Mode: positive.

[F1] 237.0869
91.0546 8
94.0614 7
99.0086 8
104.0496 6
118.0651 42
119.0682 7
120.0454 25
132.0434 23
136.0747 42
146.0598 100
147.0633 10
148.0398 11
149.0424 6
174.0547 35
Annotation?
Level 3: C11H12N2O4 | [M+H]+ | Formylkynurenine or isomer | NC(CC(=O)c1ccccc1NC=O)C(=O)O. Compound class: Organic oxygen compounds / Organooxygen compounds. tR 38 s.
Annotated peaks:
91.0546 = C7H7+
104.0496 = C7H6N+
118.0651 = C8H8N+
132.0434 = C8H6NO+
136.0747 = C8H10NO+
146.0598 = C9H8NO+ loss of C2H5NO3
148.0398 = C8H6NO2+ loss of C3H7NO2
174.0547 = C10H8NO2+ loss of CH5NO2

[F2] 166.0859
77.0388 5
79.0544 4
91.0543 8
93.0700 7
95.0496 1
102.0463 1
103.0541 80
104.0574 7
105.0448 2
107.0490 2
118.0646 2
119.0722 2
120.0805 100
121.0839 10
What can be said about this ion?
C9H11NO2, seen as [M+H]+. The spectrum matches Phenylalanine, c1ccccc1CC(N)C(=O)O (MSI level 2). Class: Organic acids and derivatives / Carboxylic acids and derivatives. tR 35 s.
Annotated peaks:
79.0544 = C6H7+ from *c1ccccc1
91.0543 = C7H7+ benzyl/tropylium
93.0700 = C7H9+ from *Cc1ccccc1
95.0496 = C6H7O+ loss of C3H5NO
103.0541 = C8H7+ loss of CH5NO2
107.0490 = C7H7O+ loss of C2H5NO
118.0646 = C8H8N+ loss of CH4O2
120.0805 = C8H10N+ phenylalanine immonium

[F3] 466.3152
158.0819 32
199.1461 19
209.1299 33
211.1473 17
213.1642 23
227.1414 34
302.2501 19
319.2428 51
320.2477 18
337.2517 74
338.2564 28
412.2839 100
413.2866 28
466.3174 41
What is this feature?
[M+H]+ of C26H43NO6. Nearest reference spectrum glycocholic acid, CC(CCC(=O)NCC(=O)O)C1CCC2C3C(O)CC4CC(O)CCC4(C)C3CC(O)C12C; the fit is partial, so an isomer is as likely. The spectrum does not separate it from glycohyocholic acid (CC(CCC(=O)NCC(=O)O)C1CCC2C3C(O)C(O)C4CC(O)CCC4(C)C3CCC12C). Class: Lipids and lipid-like molecules > Steroids and steroid derivatives. tR 320 s.
Annotated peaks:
158.0819 = C7H12NO3+
211.1473 = C16H19+
213.1642 = C16H21+
319.2428 = C24H31+
337.2517 = C24H33O+
412.2839 = C26H38NO3+ loss of 3 H2O
466.3174 = precursor

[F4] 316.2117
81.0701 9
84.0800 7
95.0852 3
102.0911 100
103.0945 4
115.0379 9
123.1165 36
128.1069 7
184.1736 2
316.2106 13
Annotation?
Likely formula C16H29NO5 ([M+H]+, ion C16H30NO5+). Class: Fatty Acyls. tR 187 s.
Annotated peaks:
81.0701 = C6H9+
84.0800 = C5H10N+
102.0911 = C5H12NO+
115.0379 = C5H7O3+
123.1165 = C9H15+
128.1069 = C7H14NO+
316.2106 = precursor
Possible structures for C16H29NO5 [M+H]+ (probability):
COC(=O)CCC(=O)OCCN1C(C)(C)CC(O)CC1(C)C: 0.11
CC1(C)CC(OC(=O)CCCC(=O)O)CC(C)(C)N1CCO (in silico): 0.03
COC(=O)CCC(=O)OC1CC(C)(C)N(CCO)C(C)(C)C1 (in silico): 0.03
not listed: 0.83

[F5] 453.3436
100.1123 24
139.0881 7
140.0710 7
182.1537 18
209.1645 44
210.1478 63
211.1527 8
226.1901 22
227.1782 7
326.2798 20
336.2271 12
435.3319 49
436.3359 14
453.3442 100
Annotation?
Ion formula C24H45N4O4+; adduct and structure open. Class: Lactams. tR 238 s.
Annotated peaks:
100.1123 = C6H14N+
140.0710 = C7H10NO2+
182.1537 = C11H20NO+
209.1645 = C12H21N2O+
210.1478 = C12H20NO2+
226.1901 = C12H24N3O+
227.1782 = C17H23+
326.2798 = C18H36N3O2+
336.2271 = C18H30N3O3+
435.3319 = C24H43N4O3+ loss of H2O
453.3442 = precursor

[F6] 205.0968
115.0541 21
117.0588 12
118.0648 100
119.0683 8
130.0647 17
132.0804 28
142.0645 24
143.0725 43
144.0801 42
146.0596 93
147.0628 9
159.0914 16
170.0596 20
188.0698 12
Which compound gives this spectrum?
C11H12N2O2, seen as [M+H]+. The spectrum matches Tryptophan, NC(Cc1c[nH]c2ccccc12)C(=O)O (MSI level 2). Class: Indoles and derivatives. tR 73 s.
Annotated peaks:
115.0541 = C9H7+ loss of C2H6N2O2
118.0648 = C8H8N+ from *c1c[nH]c2ccccc12
130.0647 = C9H8N+ indolylmethyl (quinolinium)
132.0804 = C9H10N+ from *Cc1c[nH]c2ccccc12
142.0645 = C10H8N+ loss of CH5NO2
143.0725 = C10H9N+•
144.0801 = C10H10N+ loss of CH3NO2
146.0596 = C9H8NO+ loss of C2H5NO
159.0914 = C10H11N2+ tryptophan immonium
170.0596 = C11H8NO+ loss of H2O + NH3
188.0698 = C11H10NO2+ loss of NH3

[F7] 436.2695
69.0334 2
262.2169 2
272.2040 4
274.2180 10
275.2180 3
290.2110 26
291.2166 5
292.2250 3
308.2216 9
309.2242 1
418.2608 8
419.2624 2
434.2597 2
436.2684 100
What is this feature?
Ion formula C24H38NO6+; adduct and structure open. tR 295 s.
Annotated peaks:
69.0334 = C4H5O+
262.2169 = C17H28NO+
290.2110 = C18H28NO2+
308.2216 = C18H30NO3+
436.2684 = precursor

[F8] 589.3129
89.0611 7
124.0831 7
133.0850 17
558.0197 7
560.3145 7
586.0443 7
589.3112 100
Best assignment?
Unknown. tR 280 s.

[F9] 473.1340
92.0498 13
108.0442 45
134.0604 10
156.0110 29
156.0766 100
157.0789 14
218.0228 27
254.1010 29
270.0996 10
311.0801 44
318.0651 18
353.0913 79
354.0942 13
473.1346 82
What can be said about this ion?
Likely formula C18H24N4O9S ([M+H]+, ion C18H25N4O9S+). Class: Benzene and substituted derivatives. tR 228 s.
Annotated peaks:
92.0498 = C6H6N+
108.0442 = C6H6NO+
134.0604 = C8H8NO+
156.0110 = C6H6NO2S+
156.0766 = C6H10N3O2+
254.1010 = C12H16NO5+
270.0996 = C9H20NO6S+
311.0801 = C12H15N4O4S+
318.0651 = C12H16NO7S+
353.0913 = C14H17N4O5S+
473.1346 = precursor
Possible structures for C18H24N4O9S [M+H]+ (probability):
COc1cc(NS(=O)(=O)c2ccc(NC3OC(CO)C(O)C(O)C3O)cc2)nc(OC)n1 (in silico): 0.18
not listed: 0.82

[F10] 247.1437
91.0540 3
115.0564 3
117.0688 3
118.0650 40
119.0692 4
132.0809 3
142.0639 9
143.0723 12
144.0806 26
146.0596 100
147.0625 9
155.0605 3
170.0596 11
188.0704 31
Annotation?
Ion formula C14H19N2O2+; adduct and structure open. Class: Carboxylic acids and derivatives. tR 115 s.
Annotated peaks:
118.0650 = C8H8N+
142.0639 = C10H8N+
143.0723 = C10H9N+•
144.0806 = C10H10N+
146.0596 = C9H8NO+
170.0596 = C11H8NO+ loss of C3H11NO
188.0704 = C11H10NO2+ loss of C3H9N

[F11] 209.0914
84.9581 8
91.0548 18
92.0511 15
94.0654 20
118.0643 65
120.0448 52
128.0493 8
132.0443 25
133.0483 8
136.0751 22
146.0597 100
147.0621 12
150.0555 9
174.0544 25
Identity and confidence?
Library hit: Kynurenine; C10H12N2O3; [M+H]+; Nc1ccccc1C(=O)CC(N)C(=O)O. Isomers are not excluded. (Organooxygen compounds). tR 34 s.
Annotated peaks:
91.0548 = C7H7+
94.0654 = C6H8N+ from *c1ccccc1N
118.0643 = C8H8N+ loss of C2H5NO3
120.0448 = C7H6NO+ from *C(=O)c1ccccc1N
128.0493 = C9H6N+ loss of CH7NO3
132.0443 = C8H6NO+ loss of C2H7NO2
136.0751 = C8H10NO+ from *CC(=O)c1ccccc1N
146.0597 = C9H8NO+ loss of CH5NO2
174.0544 = C10H8NO2+ loss of H2O + NH3

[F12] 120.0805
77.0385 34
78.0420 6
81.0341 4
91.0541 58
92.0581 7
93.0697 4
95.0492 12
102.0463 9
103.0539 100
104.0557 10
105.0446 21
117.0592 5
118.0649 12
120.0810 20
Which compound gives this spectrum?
Ion formula C8H10N+; adduct and structure open. May be an in-source fragment. tR 33 s.
Annotated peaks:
77.0385 = C6H5+ loss of C2H5N
91.0541 = C7H7+ loss of CH3N
103.0539 = C8H7+ loss of NH3
120.0810 = precursor

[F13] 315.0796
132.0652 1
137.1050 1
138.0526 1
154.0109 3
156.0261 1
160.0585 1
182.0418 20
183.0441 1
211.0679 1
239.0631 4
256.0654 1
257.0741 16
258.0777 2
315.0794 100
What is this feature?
Level 2: EDTA | C10H16N2O8 | [M+Na]+ | O=C(O)CN(CCN(CC(=O)O)CC(=O)O)CC(=O)O. (Organic acids and derivatives > Carboxylic acids and derivatives). tR 16 s.
Annotated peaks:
138.0526 = C5H9NNaO2+
154.0109 = C4H5NNaO4+
156.0261 = C4H7NNaO4+
182.0418 = C6H9NNaO4+
239.0631 = C8H12N2NaO5+ loss of C2H4O3
257.0741 = C8H14N2NaO6+ loss of C2H2O2
315.0794 = precursor

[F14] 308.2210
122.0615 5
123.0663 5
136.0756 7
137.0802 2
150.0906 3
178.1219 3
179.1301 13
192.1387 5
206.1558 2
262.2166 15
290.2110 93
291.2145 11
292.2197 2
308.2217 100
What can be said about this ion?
Likely formula C18H29NO3 ([M+H]+, ion C18H30NO3+). Class: Pyridines and derivatives. tR 287 s.
Annotated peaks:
136.0756 = C8H10NO+
179.1301 = C11H17NO+•
192.1387 = C12H18NO+
262.2166 = C17H28NO+ loss of CH2O2
290.2110 = C18H28NO2+ loss of H2O
308.2217 = precursor

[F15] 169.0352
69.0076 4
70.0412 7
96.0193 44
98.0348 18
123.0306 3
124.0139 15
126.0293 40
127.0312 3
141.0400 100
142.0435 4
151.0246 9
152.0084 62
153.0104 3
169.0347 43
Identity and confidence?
[M+H]+, C5H4N4O3, O=c1[nH]c(=O)c2[nH]c(=O)[nH]c2[nH]1, Uric acid [level 2]. Belongs to Imidazopyrimidines. tR 19 s.
Annotated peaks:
96.0193 = C3H2N3O+ loss of C2H3NO2
98.0348 = C3H4N3O+ loss of C2HNO2
124.0139 = C4H2N3O2+ loss of CH3NO
126.0293 = C4H4N3O2+ loss of HNCO
141.0400 = C4H5N4O2+ loss of CO
151.0246 = C5H3N4O2+ loss of H2O
169.0347 = precursor

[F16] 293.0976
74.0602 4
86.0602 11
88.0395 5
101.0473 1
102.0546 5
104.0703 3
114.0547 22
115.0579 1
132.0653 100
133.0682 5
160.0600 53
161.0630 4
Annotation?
EDTA, C10H16N2O8, [M+H]+, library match (level 2). SMILES O=C(O)CN(CCN(CC(=O)O)CC(=O)O)CC(=O)O. (Organic acids and derivatives / Carboxylic acids and derivatives). tR 16 s.
Annotated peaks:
74.0602 = C3H8NO+
86.0602 = C4H8NO+
88.0395 = C3H6NO2+
102.0546 = C4H8NO2+
104.0703 = C4H10NO2+
114.0547 = C5H8NO2+
132.0653 = C5H10NO3+
160.0600 = C6H10NO4+ from *CCN(CC(=O)O)CC(=O)O

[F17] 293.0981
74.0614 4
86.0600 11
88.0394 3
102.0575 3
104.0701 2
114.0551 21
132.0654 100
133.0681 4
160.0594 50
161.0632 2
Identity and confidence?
[M+H]+ of EDTA (C10H16N2O8); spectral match. O=C(O)CN(CCN(CC(=O)O)CC(=O)O)CC(=O)O. Belongs to Organic acids and derivatives / Carboxylic acids and derivatives. tR 47 s.
Annotated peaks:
86.0600 = C4H8NO+
88.0394 = C3H6NO2+
104.0701 = C4H10NO2+
114.0551 = C5H8NO2+
132.0654 = C5H10NO3+
160.0594 = C6H10NO4+ from *CCN(CC(=O)O)CC(=O)O

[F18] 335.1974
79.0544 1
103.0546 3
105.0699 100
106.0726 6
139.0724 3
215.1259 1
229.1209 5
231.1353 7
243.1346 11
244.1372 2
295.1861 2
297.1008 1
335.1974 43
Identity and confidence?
Likely formula C19H22N6 ([M+H]+, ion C19H23N6+). tR 328 s.
Annotated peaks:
105.0699 = C8H9+
231.1353 = C11H15N6+
243.1346 = C12H15N6+ loss of C7H8
335.1974 = precursor
Possible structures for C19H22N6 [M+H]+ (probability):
2-N,4-N-bis(2-phenylethyl)-1,3,5-triazine-2,4,6-triamine, Nc1nc(NCCc2ccccc2)nc(NCCc2ccccc2)n1: 0.05
Cc1ccccc1CNc1nc(N)nc(NCc2ccccc2C)n1 (in silico): 0.05
Cc1ccc(CNc2nc(N)nc(NCc3ccc(C)cc3)n2)cc1 (in silico): 0.03
not listed: 0.87

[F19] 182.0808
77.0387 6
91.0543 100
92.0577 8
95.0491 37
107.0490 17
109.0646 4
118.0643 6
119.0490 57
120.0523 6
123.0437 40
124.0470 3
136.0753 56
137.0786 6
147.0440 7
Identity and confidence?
Tyrosine, C9H11NO3, [M+H]+, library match (level 2). SMILES c1(CC(N)C(=O)O)ccc(O)cc1. Class: Carboxylic acids and derivatives. tR 20 s.
Annotated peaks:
77.0387 = C6H5+ phenyl
91.0543 = C7H7+ benzyl/tropylium
95.0491 = C6H7O+ from *c1ccc(O)cc1
107.0490 = C7H7O+ hydroxybenzyl
109.0646 = C7H9O+ from *Cc1ccc(O)cc1
118.0643 = C8H8N+ loss of CH2O2 + H2O
119.0490 = C8H7O+ loss of CH5NO2
123.0437 = C7H7O2+ loss of C2H5NO
136.0753 = C8H10NO+ tyrosine immonium
147.0440 = C9H7O2+ loss of H2O + NH3

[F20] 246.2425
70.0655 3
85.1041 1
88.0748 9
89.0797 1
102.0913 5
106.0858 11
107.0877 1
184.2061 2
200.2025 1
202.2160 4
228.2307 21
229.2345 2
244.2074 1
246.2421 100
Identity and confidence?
Ion formula C14H32NO2+; adduct and structure open. tR 307 s.
Annotated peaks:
184.2061 = C12H26N+ loss of C2H6O2
202.2160 = C12H28NO+ loss of C2H4O
228.2307 = C14H30NO+ loss of H2O
246.2421 = precursor

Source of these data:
Source: Homo sapiens
Instrument: maXis
Preparation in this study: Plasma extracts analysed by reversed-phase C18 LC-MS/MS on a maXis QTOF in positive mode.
Material: blood plasma
Method: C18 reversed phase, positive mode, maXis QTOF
Title: ONR - Human-Plasma - QTOF
Keywords: human, plasma
